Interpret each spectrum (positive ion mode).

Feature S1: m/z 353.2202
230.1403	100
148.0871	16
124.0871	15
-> No annotation. RT 7.7 min.

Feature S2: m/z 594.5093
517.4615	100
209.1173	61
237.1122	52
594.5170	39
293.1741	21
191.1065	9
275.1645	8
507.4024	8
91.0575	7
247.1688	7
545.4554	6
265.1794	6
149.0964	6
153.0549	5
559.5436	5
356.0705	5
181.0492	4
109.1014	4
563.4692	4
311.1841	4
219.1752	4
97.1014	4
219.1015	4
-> Likely formula C36H64O5 ([M+NH4]+, ion C36H68NO5+). RT 7.5 min.
Peak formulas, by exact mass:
563.4692: C35H63O5+ loss of CH5N
545.4554: C35H61O4+ loss of CH7NO
517.4615: C34H61O3+ loss of C2H7NO2
507.4024: C31H55O5+ loss of C5H13N
311.1841: C17H27O5+
293.1741: C17H25O4+
275.1645: C17H23O3+
265.1794: C16H25O3+
247.1688: C16H23O2+
237.1122: C13H17O4+
219.1752: C15H23O+
209.1173: C12H17O3+
191.1065: C12H15O2+
181.0492: C9H9O4+
153.0549: C8H9O3+
149.0964: C10H13O+
109.1014: C8H13+

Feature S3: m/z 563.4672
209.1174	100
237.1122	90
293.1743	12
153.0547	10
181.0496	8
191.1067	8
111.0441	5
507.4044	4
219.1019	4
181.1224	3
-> Ion formula C35H63O5+; adduct and structure open. RT 7.5 min.
Peak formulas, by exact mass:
507.4044: C31H55O5+ loss of C4H8
293.1743: C17H25O4+
237.1122: C13H17O4+
219.1019: C13H15O3+
209.1174: C12H17O3+
191.1067: C12H15O2+
181.0496: C9H9O4+
153.0547: C8H9O3+
111.0441: C6H7O2+

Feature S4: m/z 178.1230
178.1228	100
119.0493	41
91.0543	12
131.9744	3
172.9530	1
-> Ion formula C11H16NO+; adduct and structure open. RT 7.8 min.
Peak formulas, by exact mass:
178.1228: precursor
119.0493: C8H7O+ loss of C3H9N
91.0543: C7H7+ loss of C4H9NO
Structure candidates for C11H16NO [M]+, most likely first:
trimethyl(phenacyl)azanium, C[N+](C)(C)CC(=O)c1ccccc1, p=0.15
not listed, p=0.85

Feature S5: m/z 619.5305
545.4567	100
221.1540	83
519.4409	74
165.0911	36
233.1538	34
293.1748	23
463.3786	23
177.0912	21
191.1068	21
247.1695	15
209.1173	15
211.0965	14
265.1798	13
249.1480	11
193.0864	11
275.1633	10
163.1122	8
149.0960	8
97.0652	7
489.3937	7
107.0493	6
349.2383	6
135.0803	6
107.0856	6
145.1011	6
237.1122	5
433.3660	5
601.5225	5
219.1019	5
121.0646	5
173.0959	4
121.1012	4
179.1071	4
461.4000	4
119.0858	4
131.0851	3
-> Best ion formula, uncertain: C39H71O5+. RT 7.7 min.
Peak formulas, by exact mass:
601.5225: C39H69O4+ loss of H2O
545.4567: C35H61O4+ loss of C4H10O
519.4409: C33H59O4+
489.3937: C31H53O4+
463.3786: C29H51O4+
433.3660: C28H49O3+
349.2383: C21H33O4+
293.1748: C17H25O4+
275.1633: C17H23O3+
265.1798: C16H25O3+
249.1480: C15H21O3+
247.1695: C16H23O2+
237.1122: C13H17O4+
233.1538: C15H21O2+
221.1540: C14H21O2+
219.1019: C13H15O3+
211.0965: C11H15O4+
209.1173: C12H17O3+
193.0864: C11H13O3+
191.1068: C12H15O2+
179.1071: C11H15O2+
177.0912: C11H13O2+
173.0959: C12H13O+
165.0911: C10H13O2+
163.1122: C11H15O+
149.0960: C10H13O+
145.1011: C11H13+
135.0803: C9H11O+
121.1012: C9H13+
121.0646: C8H9O+
107.0856: C8H11+
107.0493: C7H7O+
97.0652: C6H9O+

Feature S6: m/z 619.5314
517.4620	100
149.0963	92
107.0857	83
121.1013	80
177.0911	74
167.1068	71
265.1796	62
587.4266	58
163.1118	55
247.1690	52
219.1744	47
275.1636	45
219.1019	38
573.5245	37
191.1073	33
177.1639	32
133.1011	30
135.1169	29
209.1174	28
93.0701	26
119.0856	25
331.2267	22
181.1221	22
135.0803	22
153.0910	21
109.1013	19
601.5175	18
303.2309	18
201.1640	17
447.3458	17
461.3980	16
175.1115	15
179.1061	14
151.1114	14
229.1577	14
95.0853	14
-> Best ion formula, uncertain: C39H71O5+. This ion alone may not settle the call. RT 7.6 min.
Peak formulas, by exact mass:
601.5175: C39H69O4+ loss of H2O
573.5245: C38H69O3+ loss of CH2O2
517.4620: C34H61O3+
461.3980: C30H53O3+
447.3458: C28H47O4+
331.2267: C21H31O3+
303.2309: C20H31O2+
275.1636: C17H23O3+
265.1796: C16H25O3+
247.1690: C16H23O2+
219.1744: C15H23O+
219.1019: C13H15O3+
209.1174: C12H17O3+
201.1640: C15H21+
191.1073: C12H15O2+
181.1221: C11H17O2+
179.1061: C11H15O2+
177.1639: C13H21+
177.0911: C11H13O2+
175.1115: C12H15O+
167.1068: C10H15O2+
163.1118: C11H15O+
153.0910: C9H13O2+
151.1114: C10H15O+
149.0963: C10H13O+
135.1169: C10H15+
135.0803: C9H11O+
133.1011: C10H13+
121.1013: C9H13+
119.0856: C9H11+
109.1013: C8H13+
107.0857: C8H11+
95.0853: C7H11+
93.0701: C7H9+

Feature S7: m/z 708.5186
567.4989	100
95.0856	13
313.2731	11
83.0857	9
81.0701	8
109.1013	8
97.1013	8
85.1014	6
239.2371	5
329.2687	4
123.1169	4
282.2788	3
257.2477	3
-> Ion formula C37H75NO9P+; adduct and structure open. RT 7.7 min.
Peak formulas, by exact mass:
567.4989: C35H67O5+
329.2687: C19H37O4+
313.2731: C19H37O3+
239.2371: C16H31O+
123.1169: C9H15+
109.1013: C8H13+
97.1013: C7H13+
95.0856: C7H11+
85.1014: C6H13+
83.0857: C6H11+
81.0701: C6H9+

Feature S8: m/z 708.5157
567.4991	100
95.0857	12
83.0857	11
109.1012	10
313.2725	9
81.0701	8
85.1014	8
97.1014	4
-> Ion formula C37H75NO9P+; adduct and structure open. RT 7.8 min.
Peak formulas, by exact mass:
567.4991: C35H67O5+
313.2725: C19H37O3+
109.1012: C8H13+
95.0857: C7H11+
85.1014: C6H13+
83.0857: C6H11+
81.0701: C6H9+

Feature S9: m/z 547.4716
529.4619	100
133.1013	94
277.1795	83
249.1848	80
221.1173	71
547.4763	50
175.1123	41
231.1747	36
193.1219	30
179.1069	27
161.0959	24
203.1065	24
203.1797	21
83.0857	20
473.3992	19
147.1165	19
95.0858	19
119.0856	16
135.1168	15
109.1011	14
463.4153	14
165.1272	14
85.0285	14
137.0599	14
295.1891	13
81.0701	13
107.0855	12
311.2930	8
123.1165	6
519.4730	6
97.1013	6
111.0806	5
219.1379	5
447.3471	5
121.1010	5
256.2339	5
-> No annotation. RT 7.6 min.

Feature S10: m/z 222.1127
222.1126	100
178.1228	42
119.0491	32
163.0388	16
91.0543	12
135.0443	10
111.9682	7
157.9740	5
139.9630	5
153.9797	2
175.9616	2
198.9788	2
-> Ion formula C12H16NO3+; adduct and structure open. RT 8.1 min.
Peak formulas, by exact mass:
222.1126: precursor
178.1228: C11H16NO+ loss of CO2
163.0388: C9H7O3+ loss of C3H9N
135.0443: C8H7O2+ loss of C4H9NO
119.0491: C8H7O+
91.0543: C7H7+

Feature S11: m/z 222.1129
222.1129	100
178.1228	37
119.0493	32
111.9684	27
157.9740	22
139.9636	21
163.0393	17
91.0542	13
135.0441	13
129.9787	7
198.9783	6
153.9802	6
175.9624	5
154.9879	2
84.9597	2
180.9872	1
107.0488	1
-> Ion formula C12H16NO3+; adduct and structure open. RT 7.9 min.
Peak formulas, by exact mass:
222.1129: precursor
178.1228: C11H16NO+ loss of CO2
163.0393: C9H7O3+ loss of C3H9N
135.0441: C8H7O2+ loss of C4H9NO
119.0493: C8H7O+
91.0542: C7H7+

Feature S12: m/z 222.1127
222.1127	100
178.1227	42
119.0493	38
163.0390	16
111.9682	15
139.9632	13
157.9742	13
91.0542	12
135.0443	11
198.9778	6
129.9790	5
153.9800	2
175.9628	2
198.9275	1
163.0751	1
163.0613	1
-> Ion formula C12H16NO3+; adduct and structure open. RT 8.0 min.
Peak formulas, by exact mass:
222.1127: precursor
178.1227: C11H16NO+ loss of CO2
163.0390: C9H7O3+ loss of C3H9N
135.0443: C8H7O2+ loss of C4H9NO
119.0493: C8H7O+
91.0542: C7H7+

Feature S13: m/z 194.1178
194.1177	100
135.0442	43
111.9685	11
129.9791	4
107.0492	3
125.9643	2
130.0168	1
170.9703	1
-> Ion formula C11H16NO2+; adduct and structure open. RT 7.8 min.
Peak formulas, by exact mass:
194.1177: precursor
135.0442: C8H7O2+ loss of C3H9N
107.0492: C7H7O+ loss of C4H9NO
Structure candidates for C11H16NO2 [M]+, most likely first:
(4-carboxyphenyl)methyl-trimethylazanium, C[N+](C)(C)Cc1ccc(C(=O)O)cc1, p=0.37
not listed, p=0.63

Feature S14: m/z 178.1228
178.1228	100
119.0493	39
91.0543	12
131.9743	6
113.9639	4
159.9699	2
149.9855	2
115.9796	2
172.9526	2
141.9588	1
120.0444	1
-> Ion formula C11H16NO+; adduct and structure open. RT 7.9 min.
Peak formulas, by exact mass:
178.1228: precursor
119.0493: C8H7O+ loss of C3H9N
91.0543: C7H7+ loss of C4H9NO
Structure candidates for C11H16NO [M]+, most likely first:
[(E)-2-(4-hydroxyphenyl)ethenyl]-trimethylazanium, C[N+](C)(C)C=Cc1ccc(O)cc1, p=0.12
trimethyl(phenacyl)azanium, C[N+](C)(C)CC(=O)c1ccccc1, p=0.10
trimethyl-(4-methylbenzoyl)azanium, Cc1ccc(C(=O)[N+](C)(C)C)cc1, p=0.06
(2-formylphenyl)methyl-trimethylazanium, C[N+](C)(C)Cc1ccccc1C=O, p=0.05
not listed, p=0.67

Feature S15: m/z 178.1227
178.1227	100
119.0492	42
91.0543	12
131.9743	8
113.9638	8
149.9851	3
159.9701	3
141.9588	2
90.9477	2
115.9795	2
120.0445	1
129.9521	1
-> Ion formula C11H16NO+; adduct and structure open. RT 8.2 min.
Peak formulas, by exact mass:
178.1227: precursor
119.0492: C8H7O+ loss of C3H9N
91.0543: C7H7+ loss of C4H9NO
Structure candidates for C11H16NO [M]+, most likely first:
[(E)-2-(4-hydroxyphenyl)ethenyl]-trimethylazanium, C[N+](C)(C)C=Cc1ccc(O)cc1, p=0.12
trimethyl(phenacyl)azanium, C[N+](C)(C)CC(=O)c1ccccc1, p=0.10
trimethyl-(4-methylbenzoyl)azanium, Cc1ccc(C(=O)[N+](C)(C)C)cc1, p=0.06
(2-formylphenyl)methyl-trimethylazanium, C[N+](C)(C)Cc1ccccc1C=O, p=0.05
not listed, p=0.67

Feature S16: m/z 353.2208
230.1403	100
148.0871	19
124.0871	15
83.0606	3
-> No confident match or formula. RT 7.8 min.

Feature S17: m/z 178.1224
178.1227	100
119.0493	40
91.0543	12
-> Ion formula C11H16NO+; adduct and structure open. RT 7.7 min.
Peak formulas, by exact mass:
178.1227: precursor
119.0493: C8H7O+ loss of C3H9N
91.0543: C7H7+ loss of C4H9NO

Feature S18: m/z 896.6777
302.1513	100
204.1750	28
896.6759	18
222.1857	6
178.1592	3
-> No annotation. RT 7.7 min.

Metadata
Species: Amycolatopsis
Instrument: Q-Exactive
Preparation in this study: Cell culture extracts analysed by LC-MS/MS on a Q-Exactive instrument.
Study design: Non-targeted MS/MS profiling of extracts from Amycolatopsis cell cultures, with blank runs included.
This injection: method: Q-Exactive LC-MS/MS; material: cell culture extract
Study: Amycolatopsis Extracts
